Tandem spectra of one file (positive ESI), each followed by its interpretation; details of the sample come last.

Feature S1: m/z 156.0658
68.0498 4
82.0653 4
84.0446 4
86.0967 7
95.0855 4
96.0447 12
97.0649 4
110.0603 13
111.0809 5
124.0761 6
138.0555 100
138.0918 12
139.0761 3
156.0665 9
Likely formula C7H9NO3 ([M+H]+, ion C7H10NO3+). Estimated probability 0.95. tR 1.6 min.
Fragment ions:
- 82.0653 C5H8N+
- 96.0447 C5H6NO+
- 97.0649 C6H9O+
- 110.0603 C6H8NO+
- 138.0555 C7H8NO2+
- 156.0665 C7H10NO3+ (precursor)
Possible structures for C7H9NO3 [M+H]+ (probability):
- 3-(5-oxo-1,2-dihydropyrrol-4-yl)propanoic acid, O=C(O)CCC1=CCNC1=O 21%
- 3-(5-methyl-1,3-oxazol-4-yl)propanoic acid, Cc1ocnc1CCC(=O)O 5%
- none of these 74%

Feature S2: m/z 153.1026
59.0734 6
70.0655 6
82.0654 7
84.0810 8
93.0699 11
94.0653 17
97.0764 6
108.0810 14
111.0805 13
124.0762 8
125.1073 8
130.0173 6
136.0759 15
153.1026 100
Ion formula C8H13N2O+; adduct and structure open. Estimated probability 1.00. tR 1.6 min.
Fragment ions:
- 70.0655 C4H8N+
- 82.0654 C5H8N+
- 84.0810 C5H10N+
- 93.0699 C7H9+
- 94.0653 C6H8N+
- 97.0764 C5H9N2+
- 108.0810 C7H10N+
- 111.0805 C7H11O+
- 124.0762 C7H10NO+
- 125.1073 C7H13N2+
- 136.0759 C8H10NO+
- 153.1026 C8H13N2O+ (precursor)

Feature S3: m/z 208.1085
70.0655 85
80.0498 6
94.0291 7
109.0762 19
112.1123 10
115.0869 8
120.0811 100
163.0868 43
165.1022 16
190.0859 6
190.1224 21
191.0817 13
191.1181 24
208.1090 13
Ion formula C10H14N3O2+; adduct and structure open. Estimated probability 0.99. tR 1.7 min.
Fragment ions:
- 70.0655 C4H8N+
- 80.0498 C5H6N+
- 94.0291 C5H4NO+
- 109.0762 C6H9N2+
- 112.1123 C7H14N+
- 115.0869 C5H11N2O+
- 120.0811 C8H10N+
- 163.0868 C9H11N2O+
- 165.1022 C9H13N2O+
- 191.0817 C10H11N2O2+
- 208.1090 C10H14N3O2+ (precursor)

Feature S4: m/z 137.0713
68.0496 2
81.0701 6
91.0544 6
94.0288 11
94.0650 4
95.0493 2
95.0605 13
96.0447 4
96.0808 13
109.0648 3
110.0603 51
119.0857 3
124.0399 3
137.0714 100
Ion formula C7H9N2O+; adduct and structure open. Estimated probability 0.98. tR 1.7 min.
Fragment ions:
- 68.0496 C4H6N+
- 81.0701 C6H9+
- 94.0288 C5H4NO+
- 94.0650 C6H8N+
- 95.0493 C6H7O+
- 95.0605 C5H7N2+
- 96.0447 C5H6NO+
- 110.0603 C6H8NO+
- 137.0714 C7H9N2O+ (precursor)

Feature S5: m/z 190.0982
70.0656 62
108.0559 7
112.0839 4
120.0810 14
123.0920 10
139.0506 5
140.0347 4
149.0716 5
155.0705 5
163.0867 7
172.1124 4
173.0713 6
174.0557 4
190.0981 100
Best ion formula, uncertain: C10H12N3O+. Estimated probability 0.55. tR 1.7 min.
Fragment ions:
- 70.0656 C4H8N+
- 108.0559 C5H6N3+
- 120.0810 C8H10N+
- 123.0920 C7H11N2+
- 149.0716 C8H9N2O+
- 163.0867 C9H11N2O+
- 173.0713 C10H9N2O+
- 190.0981 C10H12N3O+ (precursor)

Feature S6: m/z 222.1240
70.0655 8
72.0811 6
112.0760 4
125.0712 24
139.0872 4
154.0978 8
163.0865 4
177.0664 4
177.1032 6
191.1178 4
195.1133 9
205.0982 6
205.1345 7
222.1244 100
Ion formula C11H16N3O2+; adduct and structure open. Estimated probability 0.97. tR 1.7 min.
Fragment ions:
- 70.0655 C4H8N+
- 72.0811 C4H10N+
- 112.0760 C6H10NO+
- 125.0712 C6H9N2O+
- 139.0872 C7H11N2O+
- 154.0978 C7H12N3O+
- 163.0865 C9H11N2O+
- 177.0664 C9H9N2O2+
- 177.1032 C10H13N2O+
- 195.1133 C10H15N2O2+
- 205.0982 C11H13N2O2+
- 222.1244 C11H16N3O2+ (precursor)

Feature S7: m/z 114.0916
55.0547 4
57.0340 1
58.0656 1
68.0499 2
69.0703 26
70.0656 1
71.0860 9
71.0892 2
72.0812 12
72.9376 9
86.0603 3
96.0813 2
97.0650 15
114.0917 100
Ion formula C6H12NO+; adduct and structure open. Estimated probability 1.00. tR 1.7 min.
Fragment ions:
- 55.0547 C4H7+
- 57.0340 C3H5O+
- 58.0656 C3H8N+
- 68.0499 C4H6N+
- 69.0703 C5H9+
- 70.0656 C4H8N+
- 71.0860 C5H11+
- 72.0812 C4H10N+
- 86.0603 C4H8NO+
- 96.0813 C6H10N+
- 97.0650 C6H9O+
- 114.0917 C6H12NO+ (precursor)

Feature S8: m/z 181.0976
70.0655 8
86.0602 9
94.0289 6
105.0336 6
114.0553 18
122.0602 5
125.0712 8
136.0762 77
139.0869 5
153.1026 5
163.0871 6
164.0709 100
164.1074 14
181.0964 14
Ion formula C9H13N2O2+; adduct and structure open. Estimated probability 1.00. tR 1.7 min.
Fragment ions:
- 70.0655 C4H8N+
- 86.0602 C4H8NO+
- 94.0289 C5H4NO+
- 105.0336 C7H5O+
- 114.0553 C5H8NO2+
- 122.0602 C7H8NO+
- 125.0712 C6H9N2O+
- 136.0762 C8H10NO+
- 139.0869 C7H11N2O+
- 153.1026 C8H13N2O+
- 163.0871 C9H11N2O+
- 164.0709 C9H10NO2+
- 181.0964 C9H13N2O2+ (precursor)

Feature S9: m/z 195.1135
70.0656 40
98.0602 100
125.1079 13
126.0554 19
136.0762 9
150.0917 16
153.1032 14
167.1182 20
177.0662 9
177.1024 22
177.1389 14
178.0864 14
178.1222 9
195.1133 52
Ion formula C10H15N2O2+; adduct and structure open. Estimated probability 0.99. tR 1.7 min.
Fragment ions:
- 70.0656 C4H8N+
- 98.0602 C5H8NO+
- 125.1079 C7H13N2+
- 126.0554 C6H8NO2+
- 136.0762 C8H10NO+
- 150.0917 C9H12NO+
- 153.1032 C8H13N2O+
- 167.1182 C9H15N2O+
- 177.1024 C10H13N2O+
- 178.0864 C10H12NO2+
- 195.1133 C10H15N2O2+ (precursor)

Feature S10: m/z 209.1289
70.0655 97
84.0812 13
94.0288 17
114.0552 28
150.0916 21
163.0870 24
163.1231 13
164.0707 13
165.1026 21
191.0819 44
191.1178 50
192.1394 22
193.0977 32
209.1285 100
Ion formula C11H17N2O2+; adduct and structure open. Estimated probability 0.97. tR 1.8 min.
Fragment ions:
- 70.0655 C4H8N+
- 84.0812 C5H10N+
- 94.0288 C5H4NO+
- 114.0552 C5H8NO2+
- 150.0916 C9H12NO+
- 163.0870 C9H11N2O+
- 163.1231 C10H15N2+
- 164.0707 C9H10NO2+
- 165.1026 C9H13N2O+
- 191.1178 C11H15N2O+
- 193.0977 C10H13N2O2+
- 209.1285 C11H17N2O2+ (precursor)

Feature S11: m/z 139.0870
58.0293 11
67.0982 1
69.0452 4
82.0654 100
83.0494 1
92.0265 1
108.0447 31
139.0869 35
Likely formula C7H10N2O ([M+H]+, ion C7H11N2O+). Estimated probability 0.97. tR 1.8 min.
Fragment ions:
- 58.0293 C2H4NO+
- 82.0654 C5H8N+
- 108.0447 C6H6NO+
- 139.0869 C7H11N2O+ (precursor)

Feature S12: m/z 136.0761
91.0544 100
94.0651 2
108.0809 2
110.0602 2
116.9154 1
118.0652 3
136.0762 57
Ion formula C8H10NO+; adduct and structure open. Estimated probability 1.00. tR 1.8 min.
Fragment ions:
- 91.0544 C7H7+
- 136.0762 C8H10NO+ (precursor)

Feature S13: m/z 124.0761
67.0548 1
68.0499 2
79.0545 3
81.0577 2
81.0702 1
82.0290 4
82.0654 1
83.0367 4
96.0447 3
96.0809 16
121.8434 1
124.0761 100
Ion formula C7H10NO+; adduct and structure open. Estimated probability 1.00. tR 1.8 min.
Fragment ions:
- 67.0548 C5H7+
- 68.0499 C4H6N+
- 79.0545 C6H7+
- 81.0702 C6H9+
- 82.0290 C4H4NO+
- 82.0654 C5H8N+
- 96.0447 C5H6NO+
- 96.0809 C6H10N+
- 124.0761 C7H10NO+ (precursor)

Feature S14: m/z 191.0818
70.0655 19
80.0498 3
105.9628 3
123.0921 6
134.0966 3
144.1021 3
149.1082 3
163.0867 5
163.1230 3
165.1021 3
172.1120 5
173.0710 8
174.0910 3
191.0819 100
Ion formula C10H11N2O2+; adduct and structure open. Estimated probability 0.96. tR 1.8 min.
Fragment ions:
- 70.0655 C4H8N+
- 80.0498 C5H6N+
- 163.0867 C9H11N2O+
- 173.0710 C10H9N2O+
- 191.0819 C10H11N2O2+ (precursor)
Possible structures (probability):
- 1,7-diazatricyclo[7.3.0.03,7]dodeca-3,5-diene-2,8-dione, O=C1c2cccn2C(=O)C2CCCN12 as [M+H]+ 8%
- 1-(1H-pyrrole-2-carbonyl)pyrrolidine-2-carboxylic acid, O=C(O)C1CCCN1C(=O)c1ccc[nH]1 as [M+H-H2O]+ 8%
- none of these 84%

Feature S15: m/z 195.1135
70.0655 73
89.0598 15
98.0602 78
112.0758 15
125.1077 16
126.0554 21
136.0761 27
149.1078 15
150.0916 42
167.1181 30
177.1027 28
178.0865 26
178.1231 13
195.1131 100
Ion formula C10H15N2O2+; adduct and structure open. Estimated probability 0.99. tR 1.8 min.
Fragment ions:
- 70.0655 C4H8N+
- 98.0602 C5H8NO+
- 112.0758 C6H10NO+
- 125.1077 C7H13N2+
- 126.0554 C6H8NO2+
- 136.0761 C8H10NO+
- 149.1078 C9H13N2+
- 150.0916 C9H12NO+
- 167.1181 C9H15N2O+
- 177.1027 C10H13N2O+
- 178.0865 C10H12NO2+
- 195.1131 C10H15N2O2+ (precursor)

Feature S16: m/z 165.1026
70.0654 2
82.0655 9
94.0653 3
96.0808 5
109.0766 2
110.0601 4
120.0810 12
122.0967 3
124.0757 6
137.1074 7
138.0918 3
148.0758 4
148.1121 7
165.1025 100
Ion formula C9H13N2O+; adduct and structure open. Estimated probability 0.99. tR 1.9 min.
Fragment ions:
- 70.0654 C4H8N+
- 82.0655 C5H8N+
- 94.0653 C6H8N+
- 96.0808 C6H10N+
- 109.0766 C6H9N2+
- 110.0601 C6H8NO+
- 120.0810 C8H10N+
- 122.0967 C8H12N+
- 124.0757 C7H10NO+
- 137.1074 C8H13N2+
- 138.0918 C8H12NO+
- 148.0758 C9H10NO+
- 165.1025 C9H13N2O+ (precursor)

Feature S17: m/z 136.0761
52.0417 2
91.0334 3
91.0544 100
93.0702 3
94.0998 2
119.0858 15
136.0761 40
Ion formula C8H10NO+; adduct and structure open. May be an in-source fragment. Estimated probability 0.99. tR 1.9 min.
Fragment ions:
- 91.0544 C7H7+
- 136.0761 C8H10NO+ (precursor)

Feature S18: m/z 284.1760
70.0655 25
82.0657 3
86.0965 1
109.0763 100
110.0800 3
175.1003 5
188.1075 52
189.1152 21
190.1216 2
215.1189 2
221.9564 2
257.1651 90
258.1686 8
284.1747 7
Ion formula C17H22N3O+; adduct and structure open. Estimated probability 0.96. tR 1.9 min.
Fragment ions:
- 70.0655 C4H8N+
- 109.0763 C6H9N2+
- 188.1075 C12H14NO+
- 189.1152 C12H15NO+•
- 257.1651 C16H21N2O+
- 284.1747 C17H22N3O+ (precursor)

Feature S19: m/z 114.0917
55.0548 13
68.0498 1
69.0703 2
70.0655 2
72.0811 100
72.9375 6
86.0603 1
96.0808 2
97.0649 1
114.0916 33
Ion formula C6H12NO+; adduct and structure open. Estimated probability 0.99. tR 1.9 min.
Fragment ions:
- 55.0548 C4H7+
- 72.0811 C4H10N+
- 114.0916 C6H12NO+ (precursor)

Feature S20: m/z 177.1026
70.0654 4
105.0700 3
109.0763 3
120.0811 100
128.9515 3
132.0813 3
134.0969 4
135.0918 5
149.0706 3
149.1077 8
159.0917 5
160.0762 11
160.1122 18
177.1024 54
Ion formula C10H13N2O+; adduct and structure open. Estimated probability 1.00. tR 1.9 min.
Fragment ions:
- 120.0811 C8H10N+
- 135.0918 C8H11N2+
- 149.1077 C9H13N2+
- 159.0917 C10H11N2+
- 160.0762 C10H10NO+
- 177.1024 C10H13N2O+ (precursor)

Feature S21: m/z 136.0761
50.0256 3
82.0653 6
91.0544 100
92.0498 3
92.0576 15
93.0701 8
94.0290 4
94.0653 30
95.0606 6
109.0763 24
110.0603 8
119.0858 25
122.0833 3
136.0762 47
Ion formula C8H10NO+; adduct and structure open. May be an in-source fragment. Estimated probability 1.00. tR 1.9 min.
Fragment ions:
- 82.0653 C5H8N+
- 91.0544 C7H7+
- 93.0701 C7H9+
- 94.0290 C5H4NO+
- 94.0653 C6H8N+
- 110.0603 C6H8NO+
- 136.0762 C8H10NO+ (precursor)

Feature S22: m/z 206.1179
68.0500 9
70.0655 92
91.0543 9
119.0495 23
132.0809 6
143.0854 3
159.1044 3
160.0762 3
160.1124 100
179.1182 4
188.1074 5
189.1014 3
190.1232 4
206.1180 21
Likely formula C12H15NO2 ([M+H]+, ion C12H16NO2+). Estimated probability 0.98. tR 1.9 min.
Fragment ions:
- 68.0500 C4H6N+
- 70.0655 C4H8N+
- 91.0543 C7H7+
- 119.0495 C8H7O+
- 132.0809 C9H10N+
- 160.1124 C11H14N+
- 188.1074 C12H14NO+
- 206.1180 C12H16NO2+ (precursor)
Possible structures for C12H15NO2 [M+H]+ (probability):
- (3-methylphenyl) pyrrolidine-2-carboxylate, Cc1cccc(OC(=O)C2CCCN2)c1 5%
- O=C(C1CCCN1)C(O)c1ccccc1 (in silico) 5%
- none of these 90%

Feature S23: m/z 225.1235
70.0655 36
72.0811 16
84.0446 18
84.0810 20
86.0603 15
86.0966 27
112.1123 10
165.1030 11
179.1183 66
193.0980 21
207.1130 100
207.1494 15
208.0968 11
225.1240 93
Ion formula C11H17N2O3+; adduct and structure open. Estimated probability 0.99. tR 1.9 min.
Fragment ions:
- 70.0655 C4H8N+
- 72.0811 C4H10N+
- 84.0446 C4H6NO+
- 84.0810 C5H10N+
- 86.0603 C4H8NO+
- 86.0966 C5H12N+
- 112.1123 C7H14N+
- 165.1030 C9H13N2O+
- 179.1183 C10H15N2O+
- 193.0980 C10H13N2O2+
- 207.1130 C11H15N2O2+
- 208.0968 C11H14NO3+
- 225.1240 C11H17N2O3+ (precursor)

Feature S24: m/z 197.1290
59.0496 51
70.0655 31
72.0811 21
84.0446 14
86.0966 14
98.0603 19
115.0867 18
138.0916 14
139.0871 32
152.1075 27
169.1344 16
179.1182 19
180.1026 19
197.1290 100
Best ion formula, uncertain: C10H17N2O2+. Estimated probability 0.75. tR 1.9 min.
Fragment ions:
- 59.0496 C3H7O+
- 70.0655 C4H8N+
- 72.0811 C4H10N+
- 84.0446 C4H6NO+
- 86.0966 C5H12N+
- 98.0603 C5H8NO+
- 115.0867 C5H11N2O+
- 138.0916 C8H12NO+
- 139.0871 C7H11N2O+
- 152.1075 C9H14NO+
- 169.1344 C9H17N2O+
- 179.1182 C10H15N2O+
- 180.1026 C10H14NO2+
- 197.1290 C10H17N2O2+ (precursor)

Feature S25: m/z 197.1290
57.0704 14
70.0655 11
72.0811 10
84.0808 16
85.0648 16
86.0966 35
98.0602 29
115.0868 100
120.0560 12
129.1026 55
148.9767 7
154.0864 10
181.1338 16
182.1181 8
Best ion formula, uncertain: C10H17N2O2+. Estimated probability 0.84. tR 1.9 min.
Fragment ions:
- 57.0704 C4H9+
- 70.0655 C4H8N+
- 72.0811 C4H10N+
- 84.0808 C5H10N+
- 85.0648 C5H9O+
- 86.0966 C5H12N+
- 98.0602 C5H8NO+
- 115.0868 C5H11N2O+
- 129.1026 C6H13N2O+
- 154.0864 C8H12NO2+

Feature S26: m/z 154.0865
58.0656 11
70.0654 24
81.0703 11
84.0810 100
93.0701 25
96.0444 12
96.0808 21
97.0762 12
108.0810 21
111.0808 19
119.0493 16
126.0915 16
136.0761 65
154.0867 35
Ion formula C8H12NO2+; adduct and structure open. Estimated probability 1.00. tR 1.9 min.
Fragment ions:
- 58.0656 C3H8N+
- 70.0654 C4H8N+
- 81.0703 C6H9+
- 84.0810 C5H10N+
- 93.0701 C7H9+
- 96.0444 C5H6NO+
- 96.0808 C6H10N+
- 108.0810 C7H10N+
- 111.0808 C7H11O+
- 119.0493 C8H7O+
- 126.0915 C7H12NO+
- 136.0761 C8H10NO+
- 154.0867 C8H12NO2+ (precursor)

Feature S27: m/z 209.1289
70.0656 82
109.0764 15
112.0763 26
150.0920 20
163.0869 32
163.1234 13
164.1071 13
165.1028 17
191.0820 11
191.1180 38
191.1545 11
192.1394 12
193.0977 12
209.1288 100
Ion formula C11H17N2O2+; adduct and structure open. Estimated probability 0.97. tR 1.9 min.
Fragment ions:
- 70.0656 C4H8N+
- 109.0764 C6H9N2+
- 112.0763 C6H10NO+
- 150.0920 C9H12NO+
- 163.0869 C9H11N2O+
- 163.1234 C10H15N2+
- 164.1071 C10H14NO+
- 165.1028 C9H13N2O+
- 191.1180 C11H15N2O+
- 193.0977 C10H13N2O2+
- 209.1288 C11H17N2O2+ (precursor)

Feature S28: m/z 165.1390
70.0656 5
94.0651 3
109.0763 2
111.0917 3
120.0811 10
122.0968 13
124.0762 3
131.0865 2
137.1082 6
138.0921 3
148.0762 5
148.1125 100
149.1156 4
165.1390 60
Ion formula C10H17N2+; adduct and structure open. Estimated probability 1.00. tR 1.9 min.
Fragment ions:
- 70.0656 C4H8N+
- 120.0811 C8H10N+
- 122.0968 C8H12N+
- 137.1082 C8H13N2+
- 148.1125 C10H14N+
- 165.1390 C10H17N2+ (precursor)

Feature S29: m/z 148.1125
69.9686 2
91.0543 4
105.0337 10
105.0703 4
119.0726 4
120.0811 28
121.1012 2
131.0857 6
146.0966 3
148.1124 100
Ion formula C10H14N+; adduct and structure open. Estimated probability 1.00. tR 1.9 min.
Fragment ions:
- 91.0543 C7H7+
- 105.0703 C8H9+
- 119.0726 C8H9N+•
- 120.0811 C8H10N+
- 121.1012 C9H13+
- 131.0857 C10H11+
- 148.1124 C10H14N+ (precursor)

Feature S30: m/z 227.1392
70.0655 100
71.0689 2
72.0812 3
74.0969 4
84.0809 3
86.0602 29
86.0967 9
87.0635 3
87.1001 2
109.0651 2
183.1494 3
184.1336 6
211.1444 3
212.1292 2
Likely formula C11H18N2O3 ([M+H]+, ion C11H19N2O3+). Estimated probability 0.92. tR 2.0 min.
Fragment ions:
- 70.0655 C4H8N+
- 86.0602 C4H8NO+
- 86.0967 C5H12N+
- 184.1336 C10H18NO2+

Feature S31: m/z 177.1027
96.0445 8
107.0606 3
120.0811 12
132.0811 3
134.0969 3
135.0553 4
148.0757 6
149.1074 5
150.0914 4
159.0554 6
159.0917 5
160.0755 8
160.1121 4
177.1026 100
Ion formula C10H13N2O+; adduct and structure open. Estimated probability 0.98. tR 2.0 min.
Fragment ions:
- 96.0445 C5H6NO+
- 107.0606 C6H7N2+
- 120.0811 C8H10N+
- 132.0811 C9H10N+
- 134.0969 C9H12N+
- 135.0553 C7H7N2O+
- 148.0757 C9H10NO+
- 149.1074 C9H13N2+
- 150.0914 C9H12NO+
- 159.0917 C10H11N2+
- 160.0755 C10H10NO+
- 177.1026 C10H13N2O+ (precursor)

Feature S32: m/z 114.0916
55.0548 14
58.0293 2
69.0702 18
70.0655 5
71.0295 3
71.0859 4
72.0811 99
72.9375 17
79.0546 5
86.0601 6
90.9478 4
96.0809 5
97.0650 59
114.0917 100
Ion formula C6H12NO+; adduct and structure open. Estimated probability 1.00. tR 2.0 min.
Fragment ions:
- 55.0548 C4H7+
- 69.0702 C5H9+
- 70.0655 C4H8N+
- 71.0859 C5H11+
- 72.0811 C4H10N+
- 79.0546 C6H7+
- 86.0601 C4H8NO+
- 96.0809 C6H10N+
- 97.0650 C6H9O+
- 114.0917 C6H12NO+ (precursor)

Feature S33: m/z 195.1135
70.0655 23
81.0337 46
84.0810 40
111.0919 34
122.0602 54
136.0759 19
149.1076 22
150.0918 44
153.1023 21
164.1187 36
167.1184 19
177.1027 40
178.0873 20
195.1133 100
Ion formula C10H15N2O2+; adduct and structure open. Estimated probability 0.97. tR 2.0 min.
Fragment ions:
- 70.0655 C4H8N+
- 81.0337 C5H5O+
- 84.0810 C5H10N+
- 111.0919 C6H11N2+
- 122.0602 C7H8NO+
- 136.0759 C8H10NO+
- 149.1076 C9H13N2+
- 150.0918 C9H12NO+
- 153.1023 C8H13N2O+
- 167.1184 C9H15N2O+
- 177.1027 C10H13N2O+
- 178.0873 C10H12NO2+
- 195.1133 C10H15N2O2+ (precursor)

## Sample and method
Species: Homo sapiens
Acquired on: Q Exactive
Sample metadata: treatment: hydrogen peroxide bleaching; material: tooth crown (enamel and dentin); method: C18 LC-MS/MS positive mode DDA, Q Exactive
Data set: phase 3 300 human teeth samples
Accession: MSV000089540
